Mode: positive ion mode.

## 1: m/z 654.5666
239.2367 -- 1, 355.2831 -- 9 [C21H39O4+], 381.2993 -- 40 [C23H41O4+], 383.3151 -- 23 [C23H43O4+], 409.3316 -- 6 [C25H45O4+], 549.4866 -- 39 [C35H65O4+ (loss of C4H11NO2)], 577.5181 -- 5 [C37H69O4+ (loss of C2H7NO2)], 581.2430 -- 1, 636.6492 -- 8, 637.2997 -- 3, 654.5629 -- 100 [C39H76NO6+ precursor]
Result: Likely formula C39H72O6 ([M+NH4]+, ion C39H76NO6+). (p = 0.99). Retention 8.5 min.

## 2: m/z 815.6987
86.0983 -- 1, 125.0007 -- 3 [C2H6O4P+], 184.0737 -- 35 [C5H15NO4P+], 184.9630 -- 2, 634.6488 -- 2 [C42H84NO2+ (loss of C5H12NO4P)], 635.6528 -- 10 [C46H83+ (loss of CH13N2O6P)], 652.6599 -- 4 [C42H86NO3+ (loss of C5H10NO3P)], 653.6635 -- 21 [C46H85O+ (loss of CH11N2O5P)], 738.6162 -- 1, 797.6902 -- 11 [C47H94N2O5P+ (loss of H2O)], 813.0983 -- 6, 815.6982 -- 100 [C47H96N2O6P+ precursor]
Result: Level 3: SM 42:1;O2 | C47H95N2O6P | [M+H]+. Retention 8.5 min.

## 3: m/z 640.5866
339.2898 -- 38 [C21H39O3+], 341.3053 -- 39 [C21H41O3+], 605.5502 -- 100 [C39H73O4+ (loss of H2O + NH3)], 623.5581 -- 8 [C39H75O5+ (loss of NH3)], 640.5875 -- 37 [C39H78NO5+ precursor]
Result: Lipid: DG 18:0_18:1 (C39H74O5, [M+NH4]+). Retention 8.5 min.

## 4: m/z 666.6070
264.2685 -- 2, 339.2906 -- 21 [C21H39O3+], 341.3048 -- 17 [C21H41O3+], 365.3039 -- 14 [C23H41O3+], 367.3222 -- 20 [C23H43O3+], 631.5624 -- 100 [C41H75O4+ (loss of H2O + NH3)], 648.6326 -- 6, 649.5789 -- 7 [C41H77O5+ (loss of NH3)], 666.6063 -- 55 [C41H80NO5+ precursor]
Result: Likely formula C41H76O5 ([M+NH4]+, ion C41H80NO5+). (p = 0.98). Retention 8.5 min.

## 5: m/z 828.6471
184.0722 -- 2, 630.6219 -- 3, 648.6436 -- 7 [C46H82N+ (loss of CH9O8P)], 687.6248 -- 100, 810.6973 -- 19, 828.6498 -- 89 [C47H91NO8P+ precursor]
Result: Lipid: PE 42:2 (C47H90NO8P, [M+H]+). Retention 8.6 min.

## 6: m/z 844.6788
125.0001 -- 1 [C2H6O4P+], 184.0728 -- 14 [C5H15NO4P+], 184.9615 -- 1, 580.4307 -- 1 [C30H63NO7P+], 661.6056 -- 1, 841.9802 -- 4, 844.6724 -- 100 [C48H95NO8P+ precursor]
Result: Fragments are those of a phosphatidylcholine. Mass fits PC 40:1, C48H94NO8P, as [M+H]+. Retention 8.6 min.

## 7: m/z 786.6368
184.0727 -- 3 [C5H15NO4P+], 294.3141 -- 1, 307.2991 -- 1, 392.2908 -- 14 [C20H43NO4P+], 395.3508 -- 31 [C25H47O3+], 397.3657 -- 1, 423.3810 -- 1, 518.3599 -- 2 [C27H53NO6P+], 606.6162 -- 1, 624.6257 -- 1, 645.6163 -- 9 [C43H81O3+ (loss of C2H8NO4P)], 730.5654 -- 1, 768.6340 -- 2, 786.6314 -- 100 [C45H89NO7P+ precursor]
Result: Level 4: C45H89NO7P+. Retention 8.7 min.

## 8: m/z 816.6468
184.0734 -- 55 [C5H15NO4P+], 185.0760 -- 6, 675.6274 -- 100 [C44H83O4+ (loss of C2H8NO4P)], 798.6871 -- 2
Result: Formula only (level 4): ion C46H91NO8P+; adduct uncertain. Retention 8.8 min.

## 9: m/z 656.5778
239.2449 -- 1, 281.0205 -- 2, 309.0428 -- 3, 355.2821 -- 2, 369.3004 -- 8 [C22H41O4+], 383.3132 -- 52 [C23H43O4+], 411.3398 -- 1, 411.3694 -- 1, 439.3593 -- 1, 439.3806 -- 8 [C27H51O4+], 439.3939 -- 4, 467.3841 -- 2, 495.4422 -- 4 [C31H59O4+ (loss of C8H19NO2)], 551.5025 -- 35 [C35H67O4+ (loss of C4H11NO2)], 579.5464 -- 4, 591.3857 -- 7, 656.5835 -- 100 [C39H78NO6+ precursor]
Result: Likely formula C39H74O6 ([M+NH4]+, ion C39H78NO6+). Class: Glycerolipids. (p = 0.95). Retention 8.9 min.

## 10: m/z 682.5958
265.2514 -- 2, 381.2965 -- 2, 383.3154 -- 43 [C23H43O4+], 409.3314 -- 68 [C25H45O4+], 411.3477 -- 2, 549.4843 -- 2, 577.5184 -- 66 [C37H69O4+ (loss of C4H11NO2)], 665.5754 -- 2, 682.5963 -- 100 [C41H80NO6+ precursor]
Result: Lipid: TG 38:1 (C41H76O6, [M+NH4]+). Retention 8.9 min.

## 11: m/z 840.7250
184.0731 -- 3, 264.2694 -- 15 [C18H34N+], 642.6552 -- 11 [C44H84NO+ (loss of C6H14O7)], 644.6669 -- 2, 655.5709 -- 3, 660.6630 -- 43 [C44H86NO2+ (loss of C6H12O6)], 678.6755 -- 7 [C44H88NO3+ (loss of C6H10O5)], 781.5964 -- 11, 822.7147 -- 100 [C50H96NO7+ (loss of H2O)]
Result: Likely formula C50H97NO8 ([M+H]+, ion C50H98NO8+). (p = 0.99). Retention 8.9 min.

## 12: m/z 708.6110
265.2531 -- 2, 409.3316 -- 66 [C25H45O4+], 411.3468 -- 13 [C25H47O4+], 435.3470 -- 18 [C27H47O4+], 437.3634 -- 4 [C27H49O4+], 575.5028 -- 22 [C37H67O4+ (loss of C6H15NO2)], 603.5349 -- 40 [C39H71O4+ (loss of C4H11NO2)], 691.5884 -- 3 [C43H79O6+ (loss of NH3)], 708.6126 -- 100 [C43H82NO6+ precursor]
Result: triacylglycerol; TG 40:2; C43H78O6; [M+NH4]+. Retention 8.9 min.

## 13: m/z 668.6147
311.2603 -- 3, 339.2890 -- 19 [C21H39O3+], 369.3363 -- 26 [C23H45O3+], 397.3691 -- 4, 633.5767 -- 100, 651.5886 -- 4 [C41H79O5+ (loss of NH3)], 668.6192 -- 48 [C41H82NO5+ precursor]
Result: DG 18:1_20:0, C41H78O5, [M+NH4]+; diacylglycerol by its class-specific fragments. Chain lengths come from the fragments; sn-positions and double-bond positions are open. Retention 9.0 min.

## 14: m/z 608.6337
184.0739 -- 1, 240.2728 -- 2, 268.2985 -- 19 [C18H38N+], 286.3113 -- 3 [C18H40NO+], 324.3673 -- 1, 340.2942 -- 1, 340.3629 -- 8, 496.2573 -- 1, 590.6201 -- 23 [C40H80NO+ (loss of H2O)], 591.6158 -- 1, 608.6354 -- 100 [C40H82NO2+ precursor]
Result: Likely formula C40H81NO2 ([M+H]+, ion C40H82NO2+). Class: Fatty Acyls. (p = 0.99). Retention 9.0 min.
Chance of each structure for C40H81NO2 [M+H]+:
- N-[(2S,3R)-3-hydroxyoctadecan-2-yl]docosanamide, CCCCCCCCCCCCCCCCCCCCCC(=O)NC(C)C(O)CCCCCCCCCCCCCCC 30%
- CCCCCCCCCCCCCCCCCCCCCC(=O)NC(CO)CCCCCCCCCCCCCCCC (in silico) 5%
- none of these 65%

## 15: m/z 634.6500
266.2841 -- 18 [C18H36N+], 268.2963 -- 1, 284.2967 -- 3 [C18H38NO+], 368.3908 -- 7 [C24H50NO+], 616.6359 -- 24 [C42H82NO+ (loss of H2O)], 617.6342 -- 1, 634.6484 -- 100 [C42H84NO2+ precursor]
Result: Ion formula C42H84NO2+; adduct and structure open. (p = 1.00). Retention 9.0 min.

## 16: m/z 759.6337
184.0734 -- 23 [C5H15NO4P+], 339.3003 -- 1 [C20H39N2O2+], 340.2977 -- 2, 367.3165 -- 2, 368.3411 -- 1, 411.3578 -- 1, 421.3181 -- 1 [C21H46N2O4P+], 513.3937 -- 1, 576.4919 -- 1, 605.5479 -- 2, 605.5699 -- 2, 617.5872 -- 1, 661.5920 -- 1, 741.6309 -- 1, 741.6437 -- 1, 757.1959 -- 1, 759.6229 -- 100
Result: Fragments are those of a sphingomyelin. Mass fits SM 38:1;O2, C43H87N2O6P, as [M+H]+. Only the total of carbons and double bonds is known. Retention 9.0 min.

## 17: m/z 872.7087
86.0977 -- 1, 125.0002 -- 1 [C2H6O4P+], 184.0726 -- 15 [C5H15NO4P+], 184.8572 -- 1, 185.0664 -- 1, 185.1684 -- 1, 504.3432 -- 1, 608.4638 -- 2 [C32H67NO7P+], 689.6411 -- 1, 869.9262 -- 7, 872.7065 -- 100 [C50H99NO8P+ precursor]
Result: Fragments are those of a phosphatidylcholine. Mass fits PC 42:1, C50H98NO8P, as [M+H]+. Retention 9.1 min.

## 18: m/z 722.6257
265.2537 -- 1, 339.2899 -- 1, 409.3311 -- 3 [C25H45O4+], 421.3323 -- 5 [C26H45O4+], 423.3462 -- 41 [C26H47O4+], 425.3632 -- 6 [C26H49O4+], 435.3386 -- 1, 449.3592 -- 1, 549.4886 -- 3 [C35H65O4+ (loss of C9H19NO2)], 575.4994 -- 1, 589.5201 -- 2 [C38H69O4+ (loss of C6H15NO2)], 603.5342 -- 32 [C39H71O4+ (loss of C5H13NO2)], 607.5504 -- 4, 617.5601 -- 3, 705.4770 -- 2, 705.6183 -- 1, 722.6274 -- 100 [C44H84NO6+ precursor]
Result: Likely formula C44H80O6 ([M+NH4]+, ion C44H84NO6+). Class: Glycerolipids. (p = 0.98). Retention 9.1 min.

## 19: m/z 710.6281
265.2508 -- 1, 383.3187 -- 1, 409.3306 -- 31 [C25H45O4+], 411.3460 -- 33 [C25H47O4+], 437.3603 -- 20 [C27H49O4+], 439.3782 -- 1, 577.5170 -- 22 [C37H69O4+ (loss of C6H15NO2)], 605.5470 -- 33 [C39H73O4+ (loss of C4H11NO2)], 693.5964 -- 1, 708.3698 -- 1, 710.6277 -- 100 [C43H84NO6+ precursor]
Result: [M+NH4]+ of TG 40:1, C43H80O6 (rule-based lipid annotation). Retention 9.3 min.

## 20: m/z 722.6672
339.2895 -- 35 [C21H39O3+], 423.3819 -- 44 [C27H51O3+], 687.6282 -- 100 [C45H83O4+ (loss of H2O + NH3)], 705.6391 -- 13 [C45H85O5+ (loss of NH3)], 722.6608 -- 70 [C45H88NO5+ precursor]
Result: [M+NH4]+ of DG 18:1_24:1, C45H84O5 (rule-based lipid annotation). Retention 9.3 min.

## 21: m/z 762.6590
181.1613 -- 1, 184.0736 -- 9, 185.0778 -- 1, 186.0789 -- 1, 263.2388 -- 1 [C18H31O+], 435.3488 -- 1 [C27H47O4+], 437.3648 -- 1 [C27H49O4+], 463.3791 -- 10 [C29H51O4+], 465.3901 -- 17, 467.4170 -- 1, 489.3932 -- 8 [C31H53O4+], 491.4106 -- 10 [C31H55O4+], 493.4336 -- 1, 517.4247 -- 2 [C33H57O4+], 519.4222 -- 1, 519.4396 -- 1 [C33H59O4+], 521.4656 -- 1, 545.4530 -- 1, 547.4692 -- 5 [C35H63O4+], 573.4875 -- 5 [C37H65O4+ (loss of C10H23NO2)], 575.5054 -- 11 [C37H67O4+ (loss of C10H21NO2)], 577.5261 -- 1, 601.5185 -- 8 [C39H69O4+ (loss of C8H19NO2)], 629.5492 -- 3 [C41H73O4+ (loss of C6H15NO2)], 680.6224 -- 1 [C42H82NO5+ (loss of C5H6O)], 745.6298 -- 4 [C47H85O6+ (loss of NH3)], 762.6559 -- 100 [C47H88NO6+ precursor]
Result: Lipid: TG 44:3 (C47H84O6, [M+NH4]+). Retention 9.3 min.

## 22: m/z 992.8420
264.2690 -- 6 [C18H34N+], 427.3046 -- 3, 530.5275 -- 4, 548.5396 -- 18 [C36H70NO2+], 566.5485 -- 4 [C36H72NO3+], 574.5561 -- 3, 910.6728 -- 2, 974.8380 -- 82 [C60H112NO8+ (loss of H2O)], 992.8470 -- 100 [C60H114NO9+ precursor]
Result: Likely formula C60H113NO9 ([M+H]+, ion C60H114NO9+). Class: Sphingolipids. (p = 0.98). Retention 9.4 min.
Chance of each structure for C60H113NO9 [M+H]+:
- CCCCCCCCC=CCCCCCCCC(=O)OCC1OC(OCC(NC(=O)CCCCCCCCCCCCCCCCC)C(O)C=CCCCCCCCCCCCCC)C(O)C(O)C1O (in silico) 9%
- CCCCCCC=CCCCCCCCCCC(=O)OC1C(OCC(NC(=O)CCCCCCCCCCCCCCCCC)C(O)C=CCCCCCCCCCCCCC)OC(CO)C(O)C1O (in silico) 6%
- none of these 85%

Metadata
Source: Mus musculus
Study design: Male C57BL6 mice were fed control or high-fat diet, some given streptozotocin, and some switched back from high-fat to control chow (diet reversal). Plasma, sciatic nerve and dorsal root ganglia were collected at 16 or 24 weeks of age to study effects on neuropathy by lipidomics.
This injection: treatment: high-fat diet plus streptozotocin, diet reversed to control; strain: C57BL/6; material: sciatic nerve; time: 24 weeks of age
Study: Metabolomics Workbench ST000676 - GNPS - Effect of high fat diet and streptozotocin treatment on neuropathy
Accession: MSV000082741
